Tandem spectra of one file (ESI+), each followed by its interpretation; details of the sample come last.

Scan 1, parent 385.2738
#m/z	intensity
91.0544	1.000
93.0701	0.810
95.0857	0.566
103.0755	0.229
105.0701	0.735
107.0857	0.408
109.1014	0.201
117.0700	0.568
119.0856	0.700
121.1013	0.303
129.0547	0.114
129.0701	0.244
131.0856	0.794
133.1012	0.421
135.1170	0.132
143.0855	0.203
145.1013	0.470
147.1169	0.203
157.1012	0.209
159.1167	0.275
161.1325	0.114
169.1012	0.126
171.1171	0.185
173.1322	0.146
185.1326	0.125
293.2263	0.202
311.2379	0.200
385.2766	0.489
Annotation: Peaks explained: 131.0856 C10H11+, 93.0701 C7H9+, 91.0544 C7H7+. Ion formula C25H37O3+; adduct and structure open. Confidence 1.00. It comes off at 3.1 min.

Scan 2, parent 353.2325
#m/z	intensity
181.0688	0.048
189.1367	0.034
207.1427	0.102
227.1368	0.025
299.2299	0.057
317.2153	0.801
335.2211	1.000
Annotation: C20H33O5+; most likely C20H32O5 as [M+H]+. No structure assigned. Confidence 0.93. It comes off at 3.8 min.
Possible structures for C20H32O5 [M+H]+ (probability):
- 0.46 Prostaglandin H2, CCCCCC(O)C=CC1C2CC(OO2)C1CC=CCCCC(=O)O
- 0.06 15-keto-PGF2alpha (LMFA03010026), CCCCCC(=O)C=CC1C(O)CC(O)C1CC=CCCCC(=O)O
- 0.48 none of these

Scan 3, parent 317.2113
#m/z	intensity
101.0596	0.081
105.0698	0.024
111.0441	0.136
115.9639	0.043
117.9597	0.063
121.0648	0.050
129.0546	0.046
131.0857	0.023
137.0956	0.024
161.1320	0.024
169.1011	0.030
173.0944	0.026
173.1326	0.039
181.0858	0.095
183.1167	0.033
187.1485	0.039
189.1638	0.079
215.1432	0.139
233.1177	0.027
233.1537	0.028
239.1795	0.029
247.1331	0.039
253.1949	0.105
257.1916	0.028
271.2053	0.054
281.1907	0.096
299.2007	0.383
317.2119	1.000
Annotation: Assigned ions: 299.2007 C20H27O2+, 215.1432 C15H19O+, 111.0441 C6H7O2+. Ion formula C20H29O3+; adduct and structure open. Confidence 1.00. It comes off at 4.2 min.

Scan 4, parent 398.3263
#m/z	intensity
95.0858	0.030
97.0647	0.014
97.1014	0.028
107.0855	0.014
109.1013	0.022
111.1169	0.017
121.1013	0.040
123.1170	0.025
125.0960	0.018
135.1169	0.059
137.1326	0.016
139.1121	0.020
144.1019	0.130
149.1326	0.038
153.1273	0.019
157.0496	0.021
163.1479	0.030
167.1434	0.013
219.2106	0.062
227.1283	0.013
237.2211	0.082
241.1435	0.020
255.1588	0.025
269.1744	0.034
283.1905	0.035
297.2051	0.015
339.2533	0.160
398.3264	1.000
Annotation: Assigned ions: 339.2533 C20H35O4+, 237.2211 C16H29O+, 219.2106 C16H27+, 144.1019 C7H14NO2+, 135.1169 C10H15+, 121.1013 C9H13+. Ion formula C23H44NO4+; adduct and structure open. Likely class: Fatty Acyls. Confidence 1.00. It comes off at 14.4 min.

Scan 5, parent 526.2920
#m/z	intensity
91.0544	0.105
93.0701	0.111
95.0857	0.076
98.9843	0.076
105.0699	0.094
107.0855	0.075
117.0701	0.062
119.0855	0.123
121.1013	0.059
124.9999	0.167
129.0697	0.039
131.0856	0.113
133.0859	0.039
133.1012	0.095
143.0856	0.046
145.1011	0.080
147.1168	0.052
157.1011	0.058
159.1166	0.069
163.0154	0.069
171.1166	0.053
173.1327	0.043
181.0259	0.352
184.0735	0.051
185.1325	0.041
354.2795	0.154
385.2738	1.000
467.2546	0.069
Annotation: Main product ions: 385.2738 C25H37O3+, 354.2795 C24H36NO+, 181.0259 C5H10O5P+, 131.0856 C10H11+, 124.9999 C2H6O4P+, 119.0855 C9H11+. Ion formula C27H45NO7P+; adduct and structure open. Likely class: Glycerophospholipids. Confidence 1.00. It comes off at 15.4 min.

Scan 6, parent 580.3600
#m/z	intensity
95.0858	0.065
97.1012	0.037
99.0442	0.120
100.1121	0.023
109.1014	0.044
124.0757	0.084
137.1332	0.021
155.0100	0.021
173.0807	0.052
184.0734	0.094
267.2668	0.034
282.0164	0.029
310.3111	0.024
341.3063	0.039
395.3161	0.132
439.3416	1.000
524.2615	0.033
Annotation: Fragments: 439.3416 C26H47O5+, 395.3161 C24H43O4+, 184.0734 C5H15NO4P+, 124.0757 C7H10NO+, 99.0442 C5H7O2+, 95.0858 C7H11+. Ion formula C28H55NO9P+; adduct and structure open. Likely class: Glycerophospholipids. Confidence 0.99. It comes off at 23.2 min.

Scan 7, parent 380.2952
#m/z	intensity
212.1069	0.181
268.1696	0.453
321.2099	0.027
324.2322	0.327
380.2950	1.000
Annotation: Main product ions: 324.2322 C22H30NO+, 268.1696 C18H22NO+, 212.1069 C14H14NO+. C26H38NO+; most likely C26H37NO as [M+H]+. No structure assigned. Confidence 0.92. It comes off at 25.2 min.
Possible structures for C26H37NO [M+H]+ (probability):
- 0.22 2-phenyl-N-(2,4,6-tritert-butylphenyl)acetamide, CC(C)(C)c1cc(C(C)(C)C)c(NC(=O)Cc2ccccc2)c(C(C)(C)C)c1
- 0.04 Cc1ccc(C(=O)Nc2c(C(C)(C)C)cc(C(C)(C)C)cc2C(C)(C)C)cc1 (in silico)
- 0.74 none of these

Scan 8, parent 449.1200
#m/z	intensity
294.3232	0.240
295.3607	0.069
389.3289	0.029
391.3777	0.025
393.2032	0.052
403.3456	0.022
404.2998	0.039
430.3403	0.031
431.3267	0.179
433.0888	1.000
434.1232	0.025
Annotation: Tentative composition C23H22NaO8+. Confidence 0.90. It comes off at 25.9 min.

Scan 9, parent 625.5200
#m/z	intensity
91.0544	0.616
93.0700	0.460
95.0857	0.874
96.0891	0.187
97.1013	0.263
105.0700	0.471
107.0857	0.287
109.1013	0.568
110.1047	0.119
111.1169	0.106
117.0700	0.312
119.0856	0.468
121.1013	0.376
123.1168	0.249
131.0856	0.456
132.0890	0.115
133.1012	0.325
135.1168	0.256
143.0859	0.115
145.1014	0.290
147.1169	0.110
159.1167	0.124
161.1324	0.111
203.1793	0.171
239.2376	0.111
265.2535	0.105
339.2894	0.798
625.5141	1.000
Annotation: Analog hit: DG 36:6 | [M+H-H2O]+ | delta +30.0470 | +C2H6. That gives C41H69O4+. The formula is firmer than the structure. It comes off at 41.2 min.

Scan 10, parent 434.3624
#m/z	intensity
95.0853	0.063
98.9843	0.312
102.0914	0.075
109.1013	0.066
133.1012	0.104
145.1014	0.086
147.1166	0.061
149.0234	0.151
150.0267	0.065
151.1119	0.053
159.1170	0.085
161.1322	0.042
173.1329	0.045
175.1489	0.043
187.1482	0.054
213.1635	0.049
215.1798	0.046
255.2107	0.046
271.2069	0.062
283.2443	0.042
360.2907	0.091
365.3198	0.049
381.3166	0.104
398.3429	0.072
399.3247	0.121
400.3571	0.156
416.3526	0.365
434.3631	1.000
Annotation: Assigned ions: 416.3526 C27H46NO2+, 399.3247 C27H43O2+, 381.3166 C27H41O+, 360.2907 C23H38NO2+, 149.0234 C8H5O3+, 133.1012 C10H13+. Ion formula C27H48NO3+; adduct and structure open. Likely class: Steroids and steroid derivatives. Confidence 1.00. It comes off at 49.8 min.

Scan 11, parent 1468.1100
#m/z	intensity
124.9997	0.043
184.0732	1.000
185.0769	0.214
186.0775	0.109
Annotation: No annotation. It comes off at 51.0 min.

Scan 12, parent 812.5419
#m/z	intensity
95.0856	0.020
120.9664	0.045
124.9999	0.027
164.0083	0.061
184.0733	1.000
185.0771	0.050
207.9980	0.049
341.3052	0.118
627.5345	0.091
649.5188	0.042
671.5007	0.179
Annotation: Assigned ions: 671.5007 C38H72O7P+, 627.5345 C41H71O4+, 341.3052 C21H41O3+, 184.0733 C5H15NO4P+. C44H79NO10P+; most likely C44H78NO10P as [M+H]+. No structure assigned. Likely class: Glycerophospholipids. Confidence 0.98. It comes off at 51.7 min.

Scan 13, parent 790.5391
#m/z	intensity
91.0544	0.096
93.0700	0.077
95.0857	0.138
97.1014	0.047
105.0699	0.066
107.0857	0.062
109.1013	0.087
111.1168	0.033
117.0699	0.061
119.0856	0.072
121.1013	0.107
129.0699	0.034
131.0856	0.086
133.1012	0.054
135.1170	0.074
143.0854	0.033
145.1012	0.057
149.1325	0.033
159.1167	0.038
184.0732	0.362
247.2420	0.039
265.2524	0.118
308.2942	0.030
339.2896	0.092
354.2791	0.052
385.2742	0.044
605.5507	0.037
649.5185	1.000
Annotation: Fragment formulas: 265.2524 C18H33O+, 184.0732 C5H15NO4P+, 121.1013 C9H13+, 95.0857 C7H11+. Ion formula C45H77NO8P+; adduct and structure open. Likely class: Glycerophospholipids. Confidence 1.00. It comes off at 51.8 min.

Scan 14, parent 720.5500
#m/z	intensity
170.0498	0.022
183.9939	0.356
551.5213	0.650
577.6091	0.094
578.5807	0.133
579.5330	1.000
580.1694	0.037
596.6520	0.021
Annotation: PE 34:0, C39H78NO8P, [M+H]+; phosphatidylethanolamine by its class-specific fragments. Sum composition; the individual chains are not resolved. It comes off at 55.2 min.

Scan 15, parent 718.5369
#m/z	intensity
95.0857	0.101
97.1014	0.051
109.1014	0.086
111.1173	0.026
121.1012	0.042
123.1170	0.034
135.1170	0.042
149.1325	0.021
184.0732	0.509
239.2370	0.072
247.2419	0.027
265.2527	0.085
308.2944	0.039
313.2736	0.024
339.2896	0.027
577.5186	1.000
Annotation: Peaks explained: 577.5186 C37H69O4+, 184.0732 C5H15NO4P+, 95.0857 C7H11+. Ion formula C39H77NO8P+; adduct and structure open. Likely class: Glycerophospholipids. Confidence 1.00. It comes off at 55.3 min.

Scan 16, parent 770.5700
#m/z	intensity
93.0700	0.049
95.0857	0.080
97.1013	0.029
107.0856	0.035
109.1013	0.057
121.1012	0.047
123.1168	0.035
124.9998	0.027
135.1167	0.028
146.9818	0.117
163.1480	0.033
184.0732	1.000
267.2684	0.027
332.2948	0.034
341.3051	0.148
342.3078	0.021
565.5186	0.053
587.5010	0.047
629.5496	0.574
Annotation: Fragments: 629.5496 C41H73O4+, 341.3051 C21H41O3+, 184.0732 C5H15NO4P+. Ion formula C43H81NO8P+; adduct and structure open. Likely class: Glycerophospholipids. Confidence 1.00. It comes off at 57.7 min.

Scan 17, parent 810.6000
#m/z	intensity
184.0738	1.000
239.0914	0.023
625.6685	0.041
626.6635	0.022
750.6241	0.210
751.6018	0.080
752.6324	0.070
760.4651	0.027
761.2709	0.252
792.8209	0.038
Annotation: Main product ions: 751.6018 C45H84O6P+, 184.0738 C5H15NO4P+. Level 3: PC 38:4 | C46H84NO8P | [M+H]+. Only the total of carbons and double bonds is known. It comes off at 58.1 min.

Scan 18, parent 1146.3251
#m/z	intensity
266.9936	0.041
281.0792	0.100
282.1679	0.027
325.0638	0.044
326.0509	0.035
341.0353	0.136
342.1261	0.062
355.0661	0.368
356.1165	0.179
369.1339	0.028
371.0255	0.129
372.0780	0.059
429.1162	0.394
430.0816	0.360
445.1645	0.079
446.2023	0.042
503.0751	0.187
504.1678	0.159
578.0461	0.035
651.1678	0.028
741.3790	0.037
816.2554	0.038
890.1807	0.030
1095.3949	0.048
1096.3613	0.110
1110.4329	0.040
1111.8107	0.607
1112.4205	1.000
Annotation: Unassigned. It comes off at 59.0 min.

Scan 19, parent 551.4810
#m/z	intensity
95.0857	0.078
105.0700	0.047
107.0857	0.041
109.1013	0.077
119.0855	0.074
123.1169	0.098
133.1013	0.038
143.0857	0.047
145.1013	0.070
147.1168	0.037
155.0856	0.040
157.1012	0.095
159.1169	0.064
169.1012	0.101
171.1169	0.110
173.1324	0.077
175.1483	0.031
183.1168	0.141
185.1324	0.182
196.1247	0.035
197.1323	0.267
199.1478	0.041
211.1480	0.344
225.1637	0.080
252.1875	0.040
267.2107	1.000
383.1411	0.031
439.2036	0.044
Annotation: Peaks explained: 267.2107 C20H27+, 211.1480 C16H19+, 197.1323 C15H17+. Tentative composition C38H63O2+. Confidence 0.55. It comes off at 61.0 min.

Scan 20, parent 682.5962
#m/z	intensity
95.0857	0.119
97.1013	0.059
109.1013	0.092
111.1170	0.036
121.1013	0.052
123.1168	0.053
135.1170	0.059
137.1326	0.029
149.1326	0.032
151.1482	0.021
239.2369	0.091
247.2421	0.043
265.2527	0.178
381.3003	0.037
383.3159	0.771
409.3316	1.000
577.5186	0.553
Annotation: Fragments: 577.5186 C37H69O4+, 409.3316 C25H45O4+, 383.3159 C23H43O4+. C41H80NO6+; most likely C41H76O6 as [M+NH4]+. No structure assigned. Likely class: Glycerolipids. Confidence 1.00. It comes off at 64.2 min.

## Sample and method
Source: Mus musculus
Instrument: LTQ Orbitrap Velos
Preparation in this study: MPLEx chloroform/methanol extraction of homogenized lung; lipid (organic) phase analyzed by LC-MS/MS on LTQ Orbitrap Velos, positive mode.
Material: lung
Time: 7 days
Method: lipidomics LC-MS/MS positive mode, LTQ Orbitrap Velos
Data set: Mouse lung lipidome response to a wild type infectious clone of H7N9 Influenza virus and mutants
Keywords: omics, lipidomics, H7N9
Repository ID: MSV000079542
